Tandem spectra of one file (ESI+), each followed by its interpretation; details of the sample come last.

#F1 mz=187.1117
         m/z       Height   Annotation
     83.0857           14 C6H11+ (loss of C7H4O)
     88.0217           81
    117.0700          263 C9H9+ (loss of C4H6O)
    131.0856           35 C10H11+ (loss of C3H4O)
    145.0650          152 C10H9O+ (loss of C3H6)
    145.1015           27 C11H13+ (loss of C2H2O)
    159.1171          146 C12H15+ (loss of CO)
    172.0883           45  C12H12O+•
    187.1120          999 C13H15O+ (precursor)
Assignment: Ion formula C13H15O+; adduct and structure open. RT 6.1 min.

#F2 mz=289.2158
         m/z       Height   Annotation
     55.0547           80      C4H7+
     79.0544           78      C6H7+
     81.0702          197      C6H9+
     90.9768          338
     93.0700          126 C7H9+ (loss of C12H20O2)
     95.0856          337 C7H11+ (loss of C12H18O2)
    105.0699          115 C8H9+ (loss of C11H20O2)
    107.0858          186 C8H11+ (loss of C11H18O2)
    109.1012           93 C8H13+ (loss of C11H16O2)
    115.0756          254 C6H11O2+ (loss of C13H18)
    119.0856          225 C9H11+ (loss of C10H18O2)
    121.1015          155 C9H13+ (loss of C10H16O2)
    133.1013          297 C10H13+ (loss of C9H16O2)
    135.1170          250 C10H15+ (loss of C9H14O2)
    145.1013          120 C11H13+ (loss of C8H16O2)
    147.1168          224 C11H15+ (loss of C8H14O2)
    149.0959           65 C10H13O+ (loss of C9H16O)
    159.1170           76 C12H15+ (loss of C7H14O2)
    161.0961          106 C11H13O+ (loss of C8H16O)
    161.1328          190 C12H17+ (loss of C7H12O2)
    167.1064           65 C10H15O2+ (loss of C9H14)
    175.1489           74 C13H19+ (loss of C6H10O2)
    193.1227          170 C12H17O2+ (loss of C7H12)
    215.1795          232 C16H23+ (loss of C3H6O2)
    220.9346           81
    239.1796          247 C18H23+ (loss of CH6O2)
    257.1904          393 C18H25O+ (loss of CH4O)
    289.2162          999 C19H29O2+ (precursor)
Assignment: Ion formula C19H29O2+; adduct and structure open. RT 6.1 min.

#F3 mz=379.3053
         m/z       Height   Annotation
     57.0704          213      C4H9+
     71.0859          222     C5H11+
     73.0652           53     C4H9O+
     85.1013          259     C6H13+
     89.0598          999    C4H9O2+
    133.0860          328   C6H13O3+
    177.1127           45   C8H17O4+
    301.2163           95
Assignment: Ion formula C20H43O6+; adduct and structure open. RT 6.3 min.

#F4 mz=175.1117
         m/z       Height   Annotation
     51.9157           13
     88.0216           18
    119.0858          124 C9H11+ (loss of C3H4O)
    132.0805           23
    133.1013           30 C10H13+ (loss of C2H2O)
    147.1168           67 C11H15+ (loss of CO)
    151.9404           16
    160.0887           90  C11H12O+•
    167.9005           17
    175.1119          999 C12H15O+ (precursor)
Assignment: Ion formula C12H15O+; adduct and structure open. RT 6.1 min.

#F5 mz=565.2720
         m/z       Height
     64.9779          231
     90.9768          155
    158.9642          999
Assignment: Unassigned. RT 6.1 min.

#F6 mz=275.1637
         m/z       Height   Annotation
     83.0491           29 C5H7O+ (loss of C12H16O2)
     93.0701           27 C7H9+ (loss of C10H14O3)
     97.0650          129 C6H9O+ (loss of C11H14O2)
    119.8713           23
    133.1017           56 C10H13+ (loss of C7H10O3)
    145.1009           36 C11H13+ (loss of C6H10O3)
    147.1166           60 C11H15+ (loss of C6H8O3)
    171.1166           52 C13H15+ (loss of C4H8O3)
    173.0965           39 C12H13O+ (loss of C5H10O2)
    202.1068           23
    211.1481           38 C16H19+ (loss of CH2O2 + H2O)
    215.1423           28 C15H19O+ (loss of C2H4O2)
    217.1231           38 C14H17O2+ (loss of C3H6O)
    229.1595          255 C16H21O+ (loss of CH2O2)
    261.1488          142 C16H21O3+ (loss of CH2)
    270.8005           26
    275.1643          999 C17H23O3+ (precursor)
Assignment: Ion formula C17H23O3+; adduct and structure open. RT 6.3 min.

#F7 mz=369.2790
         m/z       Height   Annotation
     67.0547          148      C5H7+
     81.0701          284      C6H9+
     93.0701          171      C7H9+
     95.0856          181     C7H11+
    105.0700          477      C8H9+
    107.0854          188     C8H11+
    109.1011          116     C8H13+
    115.0754          271   C6H11O2+
    119.0857          248     C9H11+
    121.1013          169     C9H13+
    131.0856          210    C10H11+
    133.1013          400    C10H13+
    135.1169          161    C10H15+
    145.1013          305    C11H13+
    147.1166          298    C11H15+
    149.1326          111    C11H17+
    157.1017          105    C12H13+
    159.1170          879    C12H15+
    161.1327          358    C12H17+
    173.1326          330 C13H17+ (loss of C12H20O2)
    175.1482          125 C13H19+ (loss of C12H18O2)
    177.1282          113 C12H17O+ (loss of C13H20O)
    185.1327          136 C14H17+ (loss of C11H20O2)
    187.1484          121 C14H19+ (loss of C11H18O2)
    199.1483          224 C15H19+ (loss of C10H18O2)
    213.1640          261 C16H21+ (loss of C9H16O2)
    319.2429          115 C24H31+ (loss of CH6O2)
    369.2794          999 C25H37O2+ (precursor)
Assignment: Ion formula C25H37O2+; adduct and structure open. RT 6.2 min.

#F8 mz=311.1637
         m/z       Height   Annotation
     69.0703           67      C5H9+
     95.0860           87     C7H11+
     99.0805           59    C6H11O+
    103.0270           60
    110.1387           73
    145.1017           73 C11H13+ (loss of C9H10O3)
    146.1044           65
    149.1324           69 C11H17+ (loss of C9H6O3)
    195.1182           64
    222.1041          261  C16H14O+•
    223.1117          666 C16H15O+ (loss of C4H8O2)
    225.1273           80 C16H17O+ (loss of C4H6O2)
    226.1381           69
    265.1591          947 C19H21O+ (loss of CH2O2)
    267.1727          120
    283.1696          999 C19H23O2+ (loss of CO)
    284.1725           77
    305.0281           66
    311.1642          155 C20H23O3+ (precursor)
Assignment: Ion formula C20H23O3+; adduct and structure open. RT 6.4 min.

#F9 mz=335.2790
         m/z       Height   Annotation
     57.0704          233      C4H9+
     71.0859          267     C5H11+
     73.0651           42     C4H9O+
     85.1014          256     C6H13+
     89.0599          999
    107.0704           58   C4H11O3+
    133.0860          293
    151.0967           52 C6H15O4+ (loss of C12H24O)
    177.1122           50
    195.1229          133 C8H19O5+ (loss of C10H20)
    335.2790           41 C18H39O5+ (precursor)
Assignment: Ion formula C18H39O5+; adduct and structure open. Likely class: Organooxygen compounds. RT 6.3 min.

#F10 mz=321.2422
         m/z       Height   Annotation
     69.0702           47      C5H9+
     71.0858           27     C5H11+
     81.0701           52      C6H9+
     95.0856           55     C7H11+
    107.0855           28     C8H11+
    109.0649           56     C7H9O+
    109.1013           30     C8H13+
    121.1012           63     C9H13+
    123.0805          283 C8H11O+ (loss of C12H22O2)
    137.0962           25 C9H13O+ (loss of C11H20O2)
    179.1432          581 C12H19O+ (loss of C8H14O2)
    265.1799          216 C16H25O3+ (loss of C4H8)
    303.2328           64 C20H31O2+ (loss of H2O)
    321.2423          999 C20H33O3+ (precursor)
Assignment: Ion formula C20H33O3+; adduct and structure open. RT 6.4 min.

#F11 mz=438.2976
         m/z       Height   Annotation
     69.0702           50
     83.0859           45     C6H11+
     84.0810          137    C5H10N+
    155.0106           75   C3H8O5P+
    266.2844          999 C18H36N+ (loss of C3H9O6P)
    267.2881          130
    284.2946          535 C18H38NO+ (loss of C3H7O5P)
    285.2986           71
    364.2623           68 C18H39NO4P+ (loss of C3H6O2)
    420.2876          231 C21H43NO5P+ (loss of H2O)
    438.2971          189 C21H45NO6P+ (precursor)
Assignment: Level 3: C21H44NO6P | [M+H]+ | LPE O-16:1 or isomer. RT 6.4 min.

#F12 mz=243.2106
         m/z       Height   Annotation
     55.9191           34
     81.0703           50 C6H9+ (loss of C12H18)
     95.0857           73 C7H11+ (loss of C11H16)
    109.1013           82 C8H13+ (loss of C10H14)
    119.0860           63 C9H11+ (loss of C9H16)
    121.1014           44 C9H13+ (loss of C9H14)
    133.1012           91 C10H13+ (loss of C8H14)
    136.9782           46
    145.1010          198 C11H13+ (loss of C7H14)
    147.1169           94 C11H15+ (loss of C7H12)
    159.1175          263 C12H15+ (loss of C6H12)
    161.1324          164 C12H17+ (loss of C6H10)
    173.1330          249 C13H17+ (loss of C5H10)
    187.1481          301 C14H19+ (loss of C4H8)
    197.1325           49
    201.1635           85 C15H21+ (loss of C3H6)
    243.2107          999 C18H27+ (precursor)
Assignment: Ion formula C18H27+; adduct and structure open. RT 6.3 min.
Possible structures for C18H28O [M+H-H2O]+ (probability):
CCC=CCC=CCC=CC=CC(O)CC=CCC (in silico): 4%
CCC=CCC=CC=CC(O)CC=CCC=CCC (in silico): 3%
CCC=CCC=CCC=CCC=CC=CC(O)CC (in silico): 3%
not listed: 90%

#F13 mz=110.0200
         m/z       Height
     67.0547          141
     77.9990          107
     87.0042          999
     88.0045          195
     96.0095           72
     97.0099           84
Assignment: No confident match or formula. RT 6.1 min.

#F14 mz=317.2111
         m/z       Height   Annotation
     95.0856           94     C7H11+
     98.9843           91
    109.1013          495     C8H13+
    149.0964           90 C10H13O+ (loss of C10H16O2)
    215.1431           91 C15H19O+ (loss of C5H10O2)
    253.1949          119 C19H25+ (loss of CH2O2 + H2O)
    271.2058          999 C19H27O+ (loss of CH2O2)
    272.2090          105
    299.1995          209
    317.2109          617 C20H29O3+ (precursor)
Assignment: Ion formula C20H29O3+; adduct and structure open. RT 6.1 min.

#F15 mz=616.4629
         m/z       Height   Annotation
     57.0704          166      C4H9+
     71.0859          225     C5H11+
     73.0651           87     C4H9O+
     85.1014          266     C6H13+
     87.0442           77    C4H7O2+
     89.0599          999    C4H9O2+
    117.0908           62   C6H13O2+
    133.0861          413   C6H13O3+
    177.1126          112   C8H17O4+
    229.2167           45  C14H29O2+
Assignment: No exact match. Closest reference: Polidocanol, CCCCCCCCCCCCOCCOCCOCCOCCOCCOCCOCCOCCOCCO ([M+NH4]+ 600.4681), shifted by +15.9949 (+O). 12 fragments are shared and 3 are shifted. Likely C30H62O11, observed as [M+NH4]+. Probably an extra oxygen (hydroxylated or oxidized form); the site is not known. Treat the relationship as a lead only. RT 6.3 min.

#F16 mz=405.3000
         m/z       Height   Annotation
     81.0702          152      C6H9+
     95.0857           81     C7H11+
    107.0858          320     C8H11+
    109.1012          151     C8H13+
    119.0858          145     C9H11+
    121.1012          280     C9H13+
    133.1013          257    C10H13+
    135.1172           67    C10H15+
    145.1016           83    C11H13+
    147.1170          320    C11H15+
    149.1323           71    C11H17+
    159.1168          153    C12H15+
    161.1328          196    C12H17+
    163.1482           66    C12H19+
    199.1484          183    C15H19+
    201.1648          124    C15H21+
    213.1634           84 C16H21+ (loss of C9H20O4)
    215.1798          789 C16H23+ (loss of C9H18O4)
    243.1746           64
    261.1850           77
    309.2568          300 C23H33+ (loss of C2H8O4)
    319.2415           78 C24H31+ (loss of CH10O4)
    327.2688          999 C23H35O+ (loss of C2H6O3)
    328.2729          149
    337.2523          320 C24H33O+ (loss of CH8O3)
    355.2634          518 C24H35O2+ (loss of CH6O2)
    369.2811           77
    373.2730          481 C24H37O3+ (loss of CH4O)
Assignment: [M+H]+ of C25H40O4. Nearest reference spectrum methyl (3alpha)-3-hydroxy-12-oxocholan-24-oate, COC(=O)CCC(C)C1CCC2C3CCC4CC(O)CCC4(C)C3CC(=O)C12C; the fit is partial, so an isomer is as likely. RT 6.2 min.

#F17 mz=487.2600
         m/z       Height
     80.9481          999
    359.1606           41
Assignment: Not annotated. RT 6.1 min.

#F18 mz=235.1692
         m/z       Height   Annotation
     79.0546           51 C6H7+ (loss of C9H16O2)
     81.0702          152 C6H9+ (loss of C9H14O2)
     93.0700          146 C7H9+ (loss of C8H14O2)
     95.0856           82 C7H11+ (loss of C8H12O2)
    105.0700          163 C8H9+ (loss of C7H14O2)
    107.0857          235 C8H11+ (loss of C7H12O2)
    109.0647           61 C7H9O+ (loss of C8H14O)
    115.0756           42 C6H11O2+ (loss of C9H12)
    119.0857          196 C9H11+ (loss of C6H12O2)
    121.1014           51 C9H13+ (loss of C6H10O2)
    133.1015           95 C10H13+ (loss of C5H10O2)
    141.0912           48 C8H13O2+ (loss of C7H10)
    143.0857           84
    145.1015           48 C11H13+ (loss of C4H10O2)
    147.1171           49 C11H15+ (loss of C4H8O2)
    159.1171          235 C12H15+ (loss of C3H8O2)
    161.1327          999 C12H17+ (loss of C3H6O2)
    162.1361           56
    175.1122           47 C12H15O+ (loss of C3H8O)
    175.1483          314 C13H19+ (loss of C2H4O2)
    179.1075           41 C11H15O2+ (loss of C4H8)
    185.1327          300 C14H17+ (loss of CH6O2)
    203.1434          504 C14H19O+ (loss of CH4O)
    204.1470           47
    235.1696          331 C15H23O2+ (precursor)
Assignment: Ion formula C15H23O2+; adduct and structure open. RT 6.0 min.

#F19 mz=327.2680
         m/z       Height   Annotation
     71.0498           61     C4H7O+
     75.9374           62
     81.0703          113      C6H9+
     93.0698           54      C7H9+
     95.0160           64
     95.0856          125     C7H11+
    105.0707           69      C8H9+
    107.0860           57     C8H11+
    133.1023           61 C10H13+ (loss of C13H22O)
    145.1016           76 C11H13+ (loss of C12H22O)
    147.1170          139 C11H15+ (loss of C12H20O)
    161.1325          107 C12H17+ (loss of C11H18O)
    163.1482          100 C12H19+ (loss of C11H16O)
    199.1488           84 C15H19+ (loss of C8H16O)
    201.1645           77 C15H21+ (loss of C8H14O)
    215.1796          999 C16H23+ (loss of C7H12O)
    258.7845           58
    309.2570          275 C23H33+ (loss of H2O)
    312.8296           65
    327.2690          927 C23H35O+ (precursor)
Assignment: Ion formula C23H35O+; adduct and structure open. May be an in-source fragment of F16. RT 6.2 min.

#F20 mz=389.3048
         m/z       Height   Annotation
     81.0701          613      C6H9+
     93.0702          187      C7H9+
     95.0856          330     C7H11+
    107.0855          310     C8H11+
    109.1013          256     C8H13+
    115.0755          229   C6H11O2+
    119.0855          248     C9H11+
    121.1015          231     C9H13+
    133.1011          358    C10H13+
    135.1169          467    C10H15+
    137.0601          412    C8H9O2+
    147.1170          369    C11H15+
    149.0600          107    C9H9O2+
    149.1324          320    C11H17+
    159.1172          182    C12H15+
    161.1328          633    C12H17+
    163.0763          201  C10H11O2+
    163.1480          106    C12H19+
    175.1482          321    C13H19+
    177.0913          468  C11H13O2+
    189.1638          270    C14H21+
    191.1067          227 C12H15O2+ (loss of C13H26O)
    201.1637          181 C15H21+ (loss of C10H20O3)
    203.1794          102 C15H23+ (loss of C10H18O3)
    215.1784          142
    235.1689          190 C15H23O2+ (loss of C10H18O)
    339.2698          356 C24H35O+ (loss of CH6O2)
    371.2959          999 C25H39O2+ (loss of H2O)
Assignment: Ion formula C25H41O3+; adduct and structure open. RT 6.0 min.

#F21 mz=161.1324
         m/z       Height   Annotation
     55.0548           43 C4H7+ (loss of C8H10)
     67.0547           72 C5H7+ (loss of C7H10)
     69.0703           42 C5H9+ (loss of C7H8)
     79.0545           54 C6H7+ (loss of C6H10)
     81.0701          189 C6H9+ (loss of C6H8)
     91.0543          190 C7H7+ (loss of C5H10)
     93.0701          145 C7H9+ (loss of C5H8)
     95.0856           72 C7H11+ (loss of C5H6)
    105.0700          532 C8H9+ (loss of C4H8)
    107.0857           48 C8H11+ (loss of C4H6)
    119.0857          506 C9H11+ (loss of C3H6)
    133.1013          313 C10H13+ (loss of C2H4)
    161.1328          999 C12H17+ (precursor)
Assignment: Ion formula C12H17+; adduct and structure open. Co-elutes with F18, which gives this ion as a fragment: possibly formed in the source. RT 6.0 min.

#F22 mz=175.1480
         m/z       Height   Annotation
     55.0547           17 C4H7+ (loss of C9H12)
     67.0546           24 C5H7+ (loss of C8H12)
     69.0704           24 C5H9+ (loss of C8H10)
     79.0543           28 C6H7+ (loss of C7H12)
     81.0702          216 C6H9+ (loss of C7H10)
     83.0858           49 C6H11+ (loss of C7H8)
     91.0544           90 C7H7+ (loss of C6H12)
     93.0700          263 C7H9+ (loss of C6H10)
     95.0856          150 C7H11+ (loss of C6H8)
    105.0701          191 C8H9+ (loss of C5H10)
    107.0857          173 C8H11+ (loss of C5H8)
    109.1012           16 C8H13+ (loss of C5H6)
    119.0857          395 C9H11+ (loss of C4H8)
    120.0885           23
    133.1013          291 C10H13+ (loss of C3H6)
    147.0807           18
    147.1169          229 C11H15+ (loss of C2H4)
    157.1017           21
    160.0883           73
    175.1482          999 C13H19+ (precursor)
Assignment: Ion formula C13H19+; adduct and structure open. RT 6.1 min.
Possible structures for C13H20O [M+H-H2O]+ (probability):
2,5,5-trimethyl-1,3,6,7-tetrahydronaphthalen-2-ol, CC1(O)CC=C2C(=CCCC2(C)C)C1: 12%
CC1=CC2=CC(O)CC(C)(C)C2CC1 (in silico): 3%
not listed: 85%

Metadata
Sample origin: Rattus norvegicus
Acquired on: Q Exactive
Preparation in this study: Fecal extracts analysed by reversed-phase C18 LC-MS/MS on a Q Exactive in positive mode.
Material: feces
Setting: chronic disruption of rhythms
Treatment: prebiotic diet
Dataset: ONR Primary - Rat - fecal
Accession: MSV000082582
